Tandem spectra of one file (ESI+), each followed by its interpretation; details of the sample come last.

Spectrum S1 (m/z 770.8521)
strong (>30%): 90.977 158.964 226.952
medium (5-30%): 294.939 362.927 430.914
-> Not annotated. Retention time: 795 s.

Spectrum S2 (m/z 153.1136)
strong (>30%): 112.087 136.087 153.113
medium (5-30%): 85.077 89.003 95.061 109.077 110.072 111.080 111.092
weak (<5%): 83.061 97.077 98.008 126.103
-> Composition C7H13N4+; not identified further. Retention time: 815 s.
Fragment ions: m/z 85.077 C4H9N2+ loss of C3H4N2; m/z 95.061 C5H7N2+ loss of C2H6N2; m/z 109.077 C6H9N2+ loss of CH4N2; m/z 110.072 C5H8N3+ loss of C2H5N; m/z 111.092 C6H11N2+ loss of CH2N2; m/z 112.087 C5H10N3+ loss of C2H3N; m/z 136.087 C7H10N3+ loss of NH3; m/z 153.113 C7H13N4+ (precursor)

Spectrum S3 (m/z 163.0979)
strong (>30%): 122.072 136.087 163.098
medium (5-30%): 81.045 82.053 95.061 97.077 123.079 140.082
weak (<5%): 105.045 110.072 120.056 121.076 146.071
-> Composition C8H11N4+; not identified further. Retention time: 808 s.
Fragment ions: m/z 81.045 C4H5N2+ loss of C4H6N2; m/z 95.061 C5H7N2+ loss of C3H4N2; m/z 97.077 C5H9N2+ loss of C3H2N2; m/z 121.076 C7H9N2+ loss of CH2N2; m/z 122.072 C6H8N3+ loss of C2H3N; m/z 123.079 C6H9N3+•; m/z 136.087 C7H10N3+ loss of HCN; m/z 146.071 C8H8N3+ loss of NH3; m/z 163.098 C8H11N4+ (precursor)

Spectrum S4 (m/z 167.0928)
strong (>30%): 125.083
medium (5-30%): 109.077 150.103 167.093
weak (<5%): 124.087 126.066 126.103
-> Likely formula C7H10N4O ([M+H]+, ion C7H11N4O+). Class: Organonitrogen compounds. Retention time: 794 s.
Structure candidates for C7H10N4O [M+H]+, most likely first: CC(=O)Nc1nc(C)nc(C)n1 (in silico), p=0.06; CC(=O)Nc1nnc(C)c(C)n1 (in silico), p=0.05; N-[6-(methylamino)pyrimidin-4-yl]acetamide, CNc1cc(NC(C)=O)ncn1, p=0.04; other, p=0.85
Fragment ions: m/z 109.077 C6H9N2+ loss of CH2N2O; m/z 124.087 C6H10N3+ loss of HNCO; m/z 125.083 C5H9N4+ loss of C2H2O; m/z 167.093 C7H11N4O+ (precursor)

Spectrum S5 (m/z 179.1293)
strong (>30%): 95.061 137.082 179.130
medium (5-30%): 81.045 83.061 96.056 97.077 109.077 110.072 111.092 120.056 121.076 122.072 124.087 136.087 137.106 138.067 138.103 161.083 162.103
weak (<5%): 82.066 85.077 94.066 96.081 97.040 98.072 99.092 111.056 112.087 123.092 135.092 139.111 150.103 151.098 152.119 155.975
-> Composition C9H15N4+; not identified further. Retention time: 815 s.
Fragment ions: m/z 81.045 C4H5N2+ loss of C5H10N2; m/z 83.061 C4H7N2+ loss of C5H8N2; m/z 95.061 C5H7N2+ loss of C4H8N2; m/z 96.056 C4H6N3+ loss of C5H9N; m/z 97.077 C5H9N2+ loss of C4H6N2; m/z 109.077 C6H9N2+ loss of C3H6N2; m/z 110.072 C5H8N3+ loss of C4H7N; m/z 111.092 C6H11N2+ loss of C3H4N2; m/z 112.087 C5H10N3+ loss of C4H5N; m/z 120.056 C6H6N3+ loss of C3H9N; m/z 121.076 C7H9N2+ loss of C2H6N2; m/z 122.072 C6H8N3+ loss of C3H7N; m/z 124.087 C6H10N3+ loss of C3H5N; m/z 136.087 C7H10N3+ loss of C2H5N; m/z 137.082 C6H9N4+ loss of C3H6; m/z 138.103 C7H12N3+ loss of C2H3N; m/z 162.103 C9H12N3+ loss of NH3; m/z 179.130 C9H15N4+ (precursor)

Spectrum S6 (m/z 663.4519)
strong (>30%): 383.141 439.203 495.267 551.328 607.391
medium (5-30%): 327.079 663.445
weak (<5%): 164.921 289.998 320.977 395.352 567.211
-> [M+H]+, C42H63O4P, CC(C)(C)c1ccc(OP(=O)(Oc2ccc(C(C)(C)C)cc2C(C)(C)C)Oc2ccc(C(C)(C)C)cc2C(C)(C)C)c(C(C)(C)C)c1, Tris(2,4-di-tert-butylphenyl)phosphate [level 2] Isomers are not excluded. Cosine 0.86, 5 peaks. Retention time: 796 s.
Fragment ions: m/z 383.141 C22H24O4P+; m/z 439.203 C26H32O4P+; m/z 495.267 C30H40O4P+ loss of C12H24; m/z 551.328 C34H48O4P+ loss of C8H16; m/z 607.391 C38H56O4P+ loss of C4H8

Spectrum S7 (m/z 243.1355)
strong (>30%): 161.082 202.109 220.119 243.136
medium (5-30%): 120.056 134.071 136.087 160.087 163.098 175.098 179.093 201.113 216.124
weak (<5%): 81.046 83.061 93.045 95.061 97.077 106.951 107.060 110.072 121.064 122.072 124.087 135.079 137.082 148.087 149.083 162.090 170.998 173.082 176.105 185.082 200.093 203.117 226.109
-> Composition C12H15N6+; not identified further. Another ion of the same compound would help confirm this. Retention time: 818 s.
Fragment ions: m/z 107.060 C6H7N2+ loss of C6H8N4; m/z 120.056 C6H6N3+ loss of C6H9N3; m/z 122.072 C6H8N3+ loss of C6H7N3; m/z 134.071 C7H8N3+ loss of C5H7N3; m/z 136.087 C7H10N3+ loss of C5H5N3; m/z 149.083 C7H9N4+ loss of C5H6N2; m/z 160.087 C9H10N3+ loss of C3H5N3; m/z 161.082 C8H9N4+ loss of C4H6N2; m/z 163.098 C8H11N4+ loss of C4H4N2; m/z 175.098 C9H11N4+ loss of C3H4N2; m/z 185.082 C10H9N4+ loss of C2H6N2; m/z 201.113 C11H13N4+ loss of CH2N2; m/z 202.109 C10H12N5+ loss of C2H3N; m/z 216.124 C11H14N5+ loss of HCN; m/z 226.109 C12H12N5+ loss of NH3; m/z 243.136 C12H15N6+ (precursor)

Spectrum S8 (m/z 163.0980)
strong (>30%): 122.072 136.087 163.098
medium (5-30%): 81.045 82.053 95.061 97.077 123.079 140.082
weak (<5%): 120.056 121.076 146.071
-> Composition C8H11N4+; not identified further. Retention time: 814 s.
Fragment ions: m/z 81.045 C4H5N2+ loss of C4H6N2; m/z 95.061 C5H7N2+ loss of C3H4N2; m/z 97.077 C5H9N2+ loss of C3H2N2; m/z 121.076 C7H9N2+ loss of CH2N2; m/z 122.072 C6H8N3+ loss of C2H3N; m/z 123.079 C6H9N3+•; m/z 136.087 C7H10N3+ loss of HCN; m/z 146.071 C8H8N3+ loss of NH3; m/z 163.098 C8H11N4+ (precursor)

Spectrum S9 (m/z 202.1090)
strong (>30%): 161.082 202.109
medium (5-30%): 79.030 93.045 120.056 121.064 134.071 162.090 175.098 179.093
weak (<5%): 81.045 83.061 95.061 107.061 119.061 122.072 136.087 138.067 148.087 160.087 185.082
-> Composition C10H12N5+; not identified further. Retention time: 817 s.
Fragment ions: m/z 79.030 C4H3N2+ loss of C6H9N3; m/z 93.045 C5H5N2+ loss of C5H7N3; m/z 95.061 C5H7N2+ loss of C5H5N3; m/z 119.061 C7H7N2+ loss of C3H5N3; m/z 120.056 C6H6N3+ loss of C4H6N2; m/z 121.064 C6H7N3+•; m/z 122.072 C6H8N3+ loss of C4H4N2; m/z 134.071 C7H8N3+ loss of C3H4N2; m/z 161.082 C8H9N4+ loss of C2H3N; m/z 162.090 C8H10N4+•; m/z 175.098 C9H11N4+ loss of HCN; m/z 202.109 C10H12N5+ (precursor)

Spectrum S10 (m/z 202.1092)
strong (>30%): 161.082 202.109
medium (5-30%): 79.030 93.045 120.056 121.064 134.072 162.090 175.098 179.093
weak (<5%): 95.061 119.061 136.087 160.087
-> Composition C10H12N5+; not identified further. Retention time: 811 s.
Fragment ions: m/z 79.030 C4H3N2+ loss of C6H9N3; m/z 93.045 C5H5N2+ loss of C5H7N3; m/z 120.056 C6H6N3+ loss of C4H6N2; m/z 134.072 C7H8N3+ loss of C3H4N2; m/z 161.082 C8H9N4+ loss of C2H3N; m/z 175.098 C9H11N4+ loss of HCN; m/z 202.109 C10H12N5+ (precursor)

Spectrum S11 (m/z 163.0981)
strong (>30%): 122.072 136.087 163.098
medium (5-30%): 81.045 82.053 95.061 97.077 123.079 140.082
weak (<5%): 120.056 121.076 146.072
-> Composition C8H11N4+; not identified further. Retention time: 797 s.
Fragment ions: m/z 81.045 C4H5N2+ loss of C4H6N2; m/z 95.061 C5H7N2+ loss of C3H4N2; m/z 97.077 C5H9N2+ loss of C3H2N2; m/z 121.076 C7H9N2+ loss of CH2N2; m/z 122.072 C6H8N3+ loss of C2H3N; m/z 123.079 C6H9N3+•; m/z 136.087 C7H10N3+ loss of HCN; m/z 146.072 C8H8N3+ loss of NH3; m/z 163.098 C8H11N4+ (precursor)

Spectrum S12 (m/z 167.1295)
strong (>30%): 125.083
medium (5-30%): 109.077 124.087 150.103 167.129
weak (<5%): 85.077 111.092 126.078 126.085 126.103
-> Likely formula C8H14N4 ([M+H]+, ion C8H15N4+). Retention time: 807 s.
Fragment ions: m/z 109.077 C6H9N2+ loss of C2H6N2; m/z 124.087 C6H10N3+ loss of C2H5N; m/z 125.083 C5H9N4+ loss of C3H6; m/z 126.103 C6H12N3+ loss of C2H3N; m/z 150.103 C8H12N3+ loss of NH3; m/z 167.129 C8H15N4+ (precursor)

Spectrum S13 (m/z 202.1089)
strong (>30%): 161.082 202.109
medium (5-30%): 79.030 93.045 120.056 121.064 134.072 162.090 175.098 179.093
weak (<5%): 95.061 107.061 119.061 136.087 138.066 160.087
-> Composition C10H12N5+; not identified further. Retention time: 797 s.
Fragment ions: m/z 79.030 C4H3N2+ loss of C6H9N3; m/z 93.045 C5H5N2+ loss of C5H7N3; m/z 120.056 C6H6N3+ loss of C4H6N2; m/z 134.072 C7H8N3+ loss of C3H4N2; m/z 161.082 C8H9N4+ loss of C2H3N; m/z 175.098 C9H11N4+ loss of HCN; m/z 202.109 C10H12N5+ (precursor)

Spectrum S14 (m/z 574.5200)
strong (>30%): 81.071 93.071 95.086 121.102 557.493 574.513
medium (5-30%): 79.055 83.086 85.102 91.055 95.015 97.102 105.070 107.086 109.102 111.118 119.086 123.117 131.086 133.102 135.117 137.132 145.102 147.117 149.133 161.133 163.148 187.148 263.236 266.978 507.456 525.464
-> Tentative composition C37H68NO3+. Retention time: 799 s.
Fragment ions: m/z 79.055 C6H7+; m/z 81.071 C6H9+; m/z 83.086 C6H11+; m/z 85.102 C6H13+; m/z 91.055 C7H7+; m/z 93.071 C7H9+; m/z 95.086 C7H11+; m/z 97.102 C7H13+; m/z 105.070 C8H9+; m/z 107.086 C8H11+; m/z 109.102 C8H13+; m/z 111.118 C8H15+; m/z 119.086 C9H11+; m/z 121.102 C9H13+; m/z 123.117 C9H15+; m/z 131.086 C10H11+; m/z 133.102 C10H13+; m/z 135.117 C10H15+; m/z 137.132 C10H17+; m/z 145.102 C11H13+; m/z 147.117 C11H15+; m/z 149.133 C11H17+; m/z 161.133 C12H17+; m/z 163.148 C12H19+; m/z 187.148 C14H19+; m/z 507.456 C36H59O+ loss of CH9NO2; m/z 557.493 C37H65O3+ loss of NH3

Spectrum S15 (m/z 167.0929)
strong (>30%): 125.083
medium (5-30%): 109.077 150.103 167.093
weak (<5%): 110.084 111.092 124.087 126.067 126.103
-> Likely formula C7H10N4O ([M+H]+, ion C7H11N4O+). Class: Organonitrogen compounds. Retention time: 810 s.
Structure candidates for C7H10N4O [M+H]+, most likely first: CC(=O)Nc1nc(C)nc(C)n1 (in silico), p=0.06; CC(=O)Nc1nnc(C)c(C)n1 (in silico), p=0.05; N-[6-(methylamino)pyrimidin-4-yl]acetamide, CNc1cc(NC(C)=O)ncn1, p=0.04; other, p=0.85
Fragment ions: m/z 109.077 C6H9N2+ loss of CH2N2O; m/z 124.087 C6H10N3+ loss of HNCO; m/z 125.083 C5H9N4+ loss of C2H2O; m/z 167.093 C7H11N4O+ (precursor)

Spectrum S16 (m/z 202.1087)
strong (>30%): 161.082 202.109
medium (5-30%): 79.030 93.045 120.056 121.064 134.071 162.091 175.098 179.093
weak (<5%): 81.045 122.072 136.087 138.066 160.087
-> Composition C10H12N5+; not identified further. Retention time: 806 s.
Fragment ions: m/z 79.030 C4H3N2+ loss of C6H9N3; m/z 93.045 C5H5N2+ loss of C5H7N3; m/z 120.056 C6H6N3+ loss of C4H6N2; m/z 134.071 C7H8N3+ loss of C3H4N2; m/z 161.082 C8H9N4+ loss of C2H3N; m/z 175.098 C9H11N4+ loss of HCN; m/z 202.109 C10H12N5+ (precursor)

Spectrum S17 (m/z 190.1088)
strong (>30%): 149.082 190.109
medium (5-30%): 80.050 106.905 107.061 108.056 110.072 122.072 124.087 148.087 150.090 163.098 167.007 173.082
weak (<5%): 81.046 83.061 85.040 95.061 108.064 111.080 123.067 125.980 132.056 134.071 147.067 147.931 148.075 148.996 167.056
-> Composition C9H12N5+; not identified further. Retention time: 814 s.
Fragment ions: m/z 80.050 C5H6N+ loss of C4H6N4; m/z 81.046 C4H5N2+ loss of C5H7N3; m/z 107.061 C6H7N2+ loss of C3H5N3; m/z 108.056 C5H6N3+ loss of C4H6N2; m/z 110.072 C5H8N3+ loss of C4H4N2; m/z 122.072 C6H8N3+ loss of C3H4N2; m/z 124.087 C6H10N3+ loss of C3H2N2; m/z 148.087 C8H10N3+ loss of CH2N2; m/z 149.082 C7H9N4+ loss of C2H3N; m/z 150.090 C7H10N4+•; m/z 163.098 C8H11N4+ loss of HCN; m/z 173.082 C9H9N4+ loss of NH3; m/z 190.109 C9H12N5+ (precursor)

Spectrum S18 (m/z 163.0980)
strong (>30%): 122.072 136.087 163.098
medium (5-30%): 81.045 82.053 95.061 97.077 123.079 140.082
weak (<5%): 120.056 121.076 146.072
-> Composition C8H11N4+; not identified further. Retention time: 802 s.
Fragment ions: m/z 81.045 C4H5N2+ loss of C4H6N2; m/z 95.061 C5H7N2+ loss of C3H4N2; m/z 97.077 C5H9N2+ loss of C3H2N2; m/z 121.076 C7H9N2+ loss of CH2N2; m/z 122.072 C6H8N3+ loss of C2H3N; m/z 123.079 C6H9N3+•; m/z 136.087 C7H10N3+ loss of HCN; m/z 163.098 C8H11N4+ (precursor)

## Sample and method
Source: Mus musculus
Acquired on: Q Exactive
Extract: methanol-water (4:1)
Method: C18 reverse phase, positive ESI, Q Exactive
Material: feces
Health: healthy
Study: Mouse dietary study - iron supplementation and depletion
Keywords: Dietary study, iron, metals
Repository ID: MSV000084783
